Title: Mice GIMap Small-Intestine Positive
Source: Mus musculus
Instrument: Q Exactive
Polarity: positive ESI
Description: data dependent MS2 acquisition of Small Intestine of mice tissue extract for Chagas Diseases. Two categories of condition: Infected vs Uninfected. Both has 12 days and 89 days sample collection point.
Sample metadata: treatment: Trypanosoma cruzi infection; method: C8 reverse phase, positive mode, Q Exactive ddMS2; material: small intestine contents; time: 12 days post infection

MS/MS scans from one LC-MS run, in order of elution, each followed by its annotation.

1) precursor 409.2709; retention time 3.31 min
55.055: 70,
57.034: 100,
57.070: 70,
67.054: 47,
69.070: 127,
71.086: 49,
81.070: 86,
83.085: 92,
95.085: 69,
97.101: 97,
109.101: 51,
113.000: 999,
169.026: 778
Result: Composition C25H38NaO3+; not identified further. This ion alone may not settle the call.
Fragment ions: 55.055: C4H7+; 57.034: C3H5O+; 57.070: C4H9+; 67.054: C5H7+; 69.070: C5H9+; 71.086: C5H11+; 81.070: C6H9+; 83.085: C6H11+; 95.085: C7H11+; 97.101: C7H13+; 109.101: C8H13+; 169.026: C9H6NaO2+

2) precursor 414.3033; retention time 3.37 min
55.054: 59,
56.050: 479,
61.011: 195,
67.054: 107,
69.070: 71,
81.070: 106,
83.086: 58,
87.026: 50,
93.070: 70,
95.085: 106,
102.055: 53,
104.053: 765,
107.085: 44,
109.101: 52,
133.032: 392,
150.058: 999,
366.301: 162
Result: Likely formula C23H43NO3S ([M+H]+, ion C23H44NO3S+). Likely class: Carboxylic acids and derivatives.
Fragment ions: 55.054: C4H7+; 56.050: C3H6N+; 61.011: C2H5S+; 67.054: C5H7+; 69.070: C5H9+; 81.070: C6H9+; 83.086: C6H11+; 87.026: C4H7S+; 93.070: C7H9+; 95.085: C7H11+; 102.055: C4H8NO2+; 104.053: C4H10NS+; 107.085: C8H11+; 109.101: C8H13+; 133.032: C5H9O2S+; 150.058: C5H12NO2S+; 366.301: C22H40NO3+ (loss of CH4S)

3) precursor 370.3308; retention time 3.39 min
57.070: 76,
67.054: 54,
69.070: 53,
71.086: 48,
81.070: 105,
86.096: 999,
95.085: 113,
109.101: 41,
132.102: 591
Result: Likely formula C22H43NO3 ([M+H]+, ion C22H44NO3+). Likely class: Carboxylic acids and derivatives.
Fragment ions: 57.070: C4H9+; 67.054: C5H7+; 69.070: C5H9+; 71.086: C5H11+; 81.070: C6H9+; 86.096: C5H12N+; 95.085: C7H11+; 109.101: C8H13+; 132.102: C6H14NO2+
Candidates for C22H43NO3 [M+H]+, with the chance of each: Leu-C16:0, CCCCCCCCCCCCCCCC(=O)NC(CC(C)C)C(=O)O, p=0.30; N-Palmitoyl isoleucine, CCCCCCCCCCCCCCCC(=O)NC(C(=O)O)C(C)CC, p=0.09; other, p=0.61

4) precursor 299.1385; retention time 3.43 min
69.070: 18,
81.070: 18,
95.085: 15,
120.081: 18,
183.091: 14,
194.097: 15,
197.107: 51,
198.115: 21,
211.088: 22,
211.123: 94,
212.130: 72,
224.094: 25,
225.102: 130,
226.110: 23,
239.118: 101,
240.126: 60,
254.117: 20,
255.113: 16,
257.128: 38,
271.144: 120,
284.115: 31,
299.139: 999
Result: Composition C17H19N2O3+; not identified further.
Fragment ions: 69.070: C5H9+; 81.070: C6H9+; 95.085: C7H11+; 120.081: C8H10N+ (loss of C9H9NO3); 183.091: C12H11N2+ (loss of C5H8O3); 194.097: C14H12N+ (loss of C3H7NO3); 197.107: C13H13N2+ (loss of C4H6O3); 198.115: C13H14N2+•; 211.123: C14H15N2+ (loss of C3H4O3); 212.130: C14H16N2+•; 224.094: C14H12N2O+•; 225.102: C14H13N2O+ (loss of C3H6O2); 226.110: C14H14N2O+•; 239.118: C15H15N2O+ (loss of C2H4O2); 240.126: C15H16N2O+•; 254.117: C16H16NO2+ (loss of CH3NO); 255.113: C15H15N2O2+ (loss of C2H4O); 257.128: C15H17N2O2+ (loss of C2H2O); 271.144: C16H19N2O2+ (loss of CO); 284.115: C16H16N2O3+•; 299.139: C17H19N2O3+ (precursor)

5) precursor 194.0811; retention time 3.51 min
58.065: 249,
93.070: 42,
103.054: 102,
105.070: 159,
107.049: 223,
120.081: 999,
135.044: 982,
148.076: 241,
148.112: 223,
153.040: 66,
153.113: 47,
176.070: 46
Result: Likely formula C10H11NO3 ([M+H]+, ion C10H12NO3+).
Fragment ions: 58.065: C3H8N+ (loss of C7H4O3); 93.070: C7H9+ (loss of C3H3NO3); 103.054: C8H7+ (loss of C2H5NO3); 105.070: C8H9+ (loss of C2H3NO3); 107.049: C7H7O+ (loss of C3H5NO2); 120.081: C8H10N+ (loss of C2H2O3); 135.044: C8H7O2+ (loss of C2H5NO); 148.076: C9H10NO+ (loss of CH2O2); 176.070: C10H10NO2+ (loss of H2O)
Candidates for C10H11NO3 [M+H]+, with the chance of each: N-Formyl-phenylalanine, O=CNC(Cc1ccccc1)C(=O)O, p=0.21; Phenylacetylglycine, O=C(O)CNC(=O)Cc1ccccc1, p=0.04; other, p=0.75

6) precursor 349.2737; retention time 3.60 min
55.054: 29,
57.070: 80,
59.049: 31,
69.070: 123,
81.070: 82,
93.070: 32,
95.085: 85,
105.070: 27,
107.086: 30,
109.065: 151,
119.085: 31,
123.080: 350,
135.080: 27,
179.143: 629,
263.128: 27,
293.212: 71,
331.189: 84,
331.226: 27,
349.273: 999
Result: Composition C22H37O3+; not identified further.
Fragment ions: 55.054: C4H7+; 57.070: C4H9+; 59.049: C3H7O+; 69.070: C5H9+; 81.070: C6H9+; 93.070: C7H9+; 95.085: C7H11+; 105.070: C8H9+; 107.086: C8H11+; 109.065: C7H9O+; 119.085: C9H11+; 123.080: C8H11O+; 135.080: C9H11O+; 179.143: C12H19O+ (loss of C10H18O2); 293.212: C18H29O3+ (loss of C4H8); 349.273: C22H37O3+ (precursor)

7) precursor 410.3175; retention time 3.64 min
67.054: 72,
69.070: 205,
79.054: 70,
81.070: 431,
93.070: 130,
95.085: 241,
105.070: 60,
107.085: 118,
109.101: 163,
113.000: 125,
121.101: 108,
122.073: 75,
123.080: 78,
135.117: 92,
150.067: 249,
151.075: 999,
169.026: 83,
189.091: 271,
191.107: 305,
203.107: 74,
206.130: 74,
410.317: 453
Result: Level 4: C28H42O2+.
Fragment ions: 67.054: C5H7+; 69.070: C5H9+; 79.054: C6H7+; 81.070: C6H9+; 93.070: C7H9+; 95.085: C7H11+; 105.070: C8H9+; 107.085: C8H11+; 109.101: C8H13+; 121.101: C9H13+; 123.080: C8H11O+; 135.117: C10H15+; 150.067: C9H10O2+•; 151.075: C9H11O2+; 189.091: C12H13O2+; 191.107: C12H15O2+; 203.107: C13H15O2+; 410.317: C28H42O2+ (precursor)

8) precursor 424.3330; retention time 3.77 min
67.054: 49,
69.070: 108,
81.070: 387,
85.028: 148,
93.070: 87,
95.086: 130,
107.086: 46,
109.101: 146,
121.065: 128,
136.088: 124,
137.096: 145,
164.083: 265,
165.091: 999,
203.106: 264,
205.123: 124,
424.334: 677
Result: Level 4: C29H44O2+.
Fragment ions: 67.054: C5H7+; 69.070: C5H9+; 81.070: C6H9+; 85.028: C4H5O2+; 93.070: C7H9+; 95.086: C7H11+; 107.086: C8H11+; 109.101: C8H13+; 121.065: C8H9O+; 136.088: C9H12O+•; 137.096: C9H13O+; 164.083: C10H12O2+•; 165.091: C10H13O2+; 203.106: C13H15O2+; 205.123: C13H17O2+; 424.334: C29H44O2+ (precursor)

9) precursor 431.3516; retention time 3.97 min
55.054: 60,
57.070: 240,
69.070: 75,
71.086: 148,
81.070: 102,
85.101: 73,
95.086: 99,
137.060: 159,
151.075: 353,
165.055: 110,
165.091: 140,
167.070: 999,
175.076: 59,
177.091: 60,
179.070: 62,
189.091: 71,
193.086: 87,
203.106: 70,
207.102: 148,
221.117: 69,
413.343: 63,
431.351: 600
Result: Composition C28H47O3+; not identified further.
Fragment ions: 55.054: C4H7+; 57.070: C4H9+; 69.070: C5H9+; 71.086: C5H11+; 81.070: C6H9+; 85.101: C6H13+; 95.086: C7H11+; 137.060: C8H9O2+; 151.075: C9H11O2+; 165.055: C9H9O3+; 165.091: C10H13O2+; 167.070: C9H11O3+; 175.076: C11H11O2+; 177.091: C11H13O2+; 179.070: C10H11O3+; 189.091: C12H13O2+; 193.086: C11H13O3+; 203.106: C13H15O2+; 207.102: C12H15O3+; 221.117: C13H17O3+; 431.351: C28H47O3+ (precursor)

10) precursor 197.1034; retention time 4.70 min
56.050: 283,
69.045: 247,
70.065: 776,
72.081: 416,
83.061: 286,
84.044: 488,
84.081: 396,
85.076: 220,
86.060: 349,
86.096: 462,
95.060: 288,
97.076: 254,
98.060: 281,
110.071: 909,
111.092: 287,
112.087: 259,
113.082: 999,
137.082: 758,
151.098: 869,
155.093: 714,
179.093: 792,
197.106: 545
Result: Not annotated.

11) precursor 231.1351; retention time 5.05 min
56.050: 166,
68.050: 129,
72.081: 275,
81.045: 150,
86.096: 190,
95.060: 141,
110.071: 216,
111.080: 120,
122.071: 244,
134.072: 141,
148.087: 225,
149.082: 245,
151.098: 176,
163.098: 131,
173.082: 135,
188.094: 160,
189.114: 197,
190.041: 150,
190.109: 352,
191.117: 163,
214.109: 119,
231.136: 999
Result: Composition C11H15N6+; not identified further. This ion alone may not settle the call.
Fragment ions: 56.050: C3H6N+ (loss of C8H9N5); 68.050: C4H6N+ (loss of C7H9N5); 72.081: C4H10N+ (loss of C7H5N5); 81.045: C4H5N2+ (loss of C7H10N4); 86.096: C5H12N+ (loss of C6H3N5); 95.060: C5H7N2+ (loss of C6H8N4); 110.071: C5H8N3+ (loss of C6H7N3); 122.071: C6H8N3+ (loss of C5H7N3); 134.072: C7H8N3+ (loss of C4H7N3); 148.087: C8H10N3+ (loss of C3H5N3); 149.082: C7H9N4+ (loss of C4H6N2); 151.098: C7H11N4+ (loss of C4H4N2); 163.098: C8H11N4+ (loss of C3H4N2); 173.082: C9H9N4+ (loss of C2H6N2); 188.094: C9H10N5+ (loss of C2H5N); 189.114: C10H13N4+ (loss of CH2N2); 190.109: C9H12N5+ (loss of C2H3N); 191.117: C9H13N5+•; 214.109: C11H12N5+ (loss of NH3); 231.136: C11H15N6+ (precursor)

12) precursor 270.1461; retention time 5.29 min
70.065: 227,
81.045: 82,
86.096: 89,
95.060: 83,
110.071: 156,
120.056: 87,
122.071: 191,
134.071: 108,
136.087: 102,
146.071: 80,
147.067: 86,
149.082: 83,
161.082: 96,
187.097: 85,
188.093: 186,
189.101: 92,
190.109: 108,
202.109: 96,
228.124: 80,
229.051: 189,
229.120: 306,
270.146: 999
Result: Composition C13H16N7+; not identified further. This ion alone may not settle the call.
Fragment ions: 70.065: C4H8N+; 81.045: C4H5N2+ (loss of C9H11N5); 86.096: C5H12N+ (loss of C8H4N6); 95.060: C5H7N2+ (loss of C8H9N5); 110.071: C5H8N3+ (loss of C8H8N4); 120.056: C6H6N3+ (loss of C7H10N4); 122.071: C6H8N3+ (loss of C7H8N4); 134.071: C7H8N3+ (loss of C6H8N4); 136.087: C7H10N3+ (loss of C6H6N4); 146.071: C8H8N3+ (loss of C5H8N4); 147.067: C7H7N4+ (loss of C6H9N3); 149.082: C7H9N4+ (loss of C6H7N3); 161.082: C8H9N4+ (loss of C5H7N3); 187.097: C10H11N4+ (loss of C3H5N3); 188.093: C9H10N5+ (loss of C4H6N2); 189.101: C9H11N5+•; 190.109: C9H12N5+ (loss of C4H4N2); 202.109: C10H12N5+ (loss of C3H4N2); 228.124: C12H14N5+ (loss of CH2N2); 229.120: C11H13N6+ (loss of C2H3N); 270.146: C13H16N7+ (precursor)

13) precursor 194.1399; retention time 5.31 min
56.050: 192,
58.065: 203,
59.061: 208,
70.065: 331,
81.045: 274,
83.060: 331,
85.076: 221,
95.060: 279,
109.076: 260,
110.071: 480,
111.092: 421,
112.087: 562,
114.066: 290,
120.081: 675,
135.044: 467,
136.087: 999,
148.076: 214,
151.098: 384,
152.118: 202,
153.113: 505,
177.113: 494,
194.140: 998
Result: Best ion formula, uncertain: C9H16N5+.
Fragment ions: 56.050: C3H6N+ (loss of C6H10N4); 58.065: C3H8N+ (loss of C6H8N4); 59.061: C2H7N2+ (loss of C7H9N3); 70.065: C4H8N+ (loss of C5H8N4); 81.045: C4H5N2+ (loss of C5H11N3); 83.060: C4H7N2+ (loss of C5H9N3); 85.076: C4H9N2+ (loss of C5H7N3); 95.060: C5H7N2+ (loss of C4H9N3); 109.076: C6H9N2+ (loss of C3H7N3); 110.071: C5H8N3+ (loss of C4H8N2); 111.092: C6H11N2+ (loss of C3H5N3); 112.087: C5H10N3+ (loss of C4H6N2); 136.087: C7H10N3+ (loss of C2H6N2); 151.098: C7H11N4+ (loss of C2H5N); 152.118: C8H14N3+ (loss of CH2N2); 153.113: C7H13N4+ (loss of C2H3N); 194.140: C9H16N5+ (precursor)

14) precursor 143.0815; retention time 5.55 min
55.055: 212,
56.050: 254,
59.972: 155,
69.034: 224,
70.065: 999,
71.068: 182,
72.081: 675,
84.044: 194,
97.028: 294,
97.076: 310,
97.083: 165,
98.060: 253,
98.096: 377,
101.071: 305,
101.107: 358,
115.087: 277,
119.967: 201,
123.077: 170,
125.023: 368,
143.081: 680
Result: Composition C6H11N2O2+; not identified further.
Fragment ions: 55.055: C4H7+ (loss of C2H4N2O2); 56.050: C3H6N+ (loss of C3H5NO2); 69.034: C4H5O+ (loss of C2H6N2O); 70.065: C4H8N+ (loss of C2H3NO2); 72.081: C4H10N+ (loss of C2HNO2); 84.044: C4H6NO+ (loss of C2H5NO); 97.028: C5H5O2+ (loss of CH6N2); 97.076: C5H9N2+ (loss of CH2O2); 98.060: C5H8NO+ (loss of CH3NO); 101.071: C4H9N2O+ (loss of C2H2O); 115.087: C5H11N2O+ (loss of CO); 143.081: C6H11N2O2+ (precursor)
Candidates for C6H10N2O2 [M+H]+, with the chance of each: Cyclo(-Ala-Ala), CC1NC(=O)C(C)NC1=O, p=0.11; other, p=0.89

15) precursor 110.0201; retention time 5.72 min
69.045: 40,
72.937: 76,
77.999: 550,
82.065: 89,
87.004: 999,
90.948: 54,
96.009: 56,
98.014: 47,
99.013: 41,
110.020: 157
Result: Not annotated.

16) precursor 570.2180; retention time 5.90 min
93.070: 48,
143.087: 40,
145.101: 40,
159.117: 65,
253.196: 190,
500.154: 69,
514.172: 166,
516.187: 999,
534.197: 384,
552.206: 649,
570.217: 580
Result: Formula C26H26F3N9O3 ([M+H]+), rings plus double bonds: 17. No structure assigned.
Fragment ions: 93.070: C7H9+; 143.087: C8H12FO+; 516.187: C26H21F3N9+ (loss of 3 H2O); 534.197: C26H23F3N9O+ (loss of 2 H2O); 552.206: C26H25F3N9O2+ (loss of H2O); 570.217: C26H27F3N9O3+ (precursor)

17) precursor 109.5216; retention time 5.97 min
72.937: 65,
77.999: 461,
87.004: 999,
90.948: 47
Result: Unknown.

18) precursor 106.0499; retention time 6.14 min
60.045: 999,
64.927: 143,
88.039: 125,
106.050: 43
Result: Likely formula C3H7NO3 ([M+H]+, ion C3H8NO3+).
Fragment ions: 60.045: C2H6NO+ (loss of CH2O2); 88.039: C3H6NO2+ (loss of H2O); 106.050: C3H8NO3+ (precursor)
Candidates for C3H7NO3 [M+H]+, with the chance of each: SERINE, NC(CO)C(=O)O, p=0.50; other, p=0.50

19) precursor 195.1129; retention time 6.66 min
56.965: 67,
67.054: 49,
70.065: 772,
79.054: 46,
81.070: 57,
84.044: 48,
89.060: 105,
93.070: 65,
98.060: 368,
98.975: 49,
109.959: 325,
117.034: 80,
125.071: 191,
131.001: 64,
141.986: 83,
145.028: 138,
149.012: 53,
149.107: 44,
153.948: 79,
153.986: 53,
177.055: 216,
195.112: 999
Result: Composition C10H15N2O2+; not identified further.
Fragment ions: 67.054: C5H7+ (loss of C5H8N2O2); 70.065: C4H8N+ (loss of C6H7NO2); 79.054: C6H7+ (loss of C4H8N2O2); 81.070: C6H9+ (loss of C4H6N2O2); 84.044: C4H6NO+ (loss of C6H9NO); 93.070: C7H9+ (loss of C3H6N2O2); 98.060: C5H8NO+ (loss of C5H7NO); 117.034: C8H5O+ (loss of C2H10N2O); 125.071: C6H9N2O+ (loss of C4H6O); 149.107: C9H13N2+ (loss of CH2O2); 195.112: C10H15N2O2+ (precursor)
Candidates for C10H14N2O2 [M+H]+, with the chance of each: O=C1C2CCCN2C(=O)C2CCCN12, p=0.36; other, p=0.64
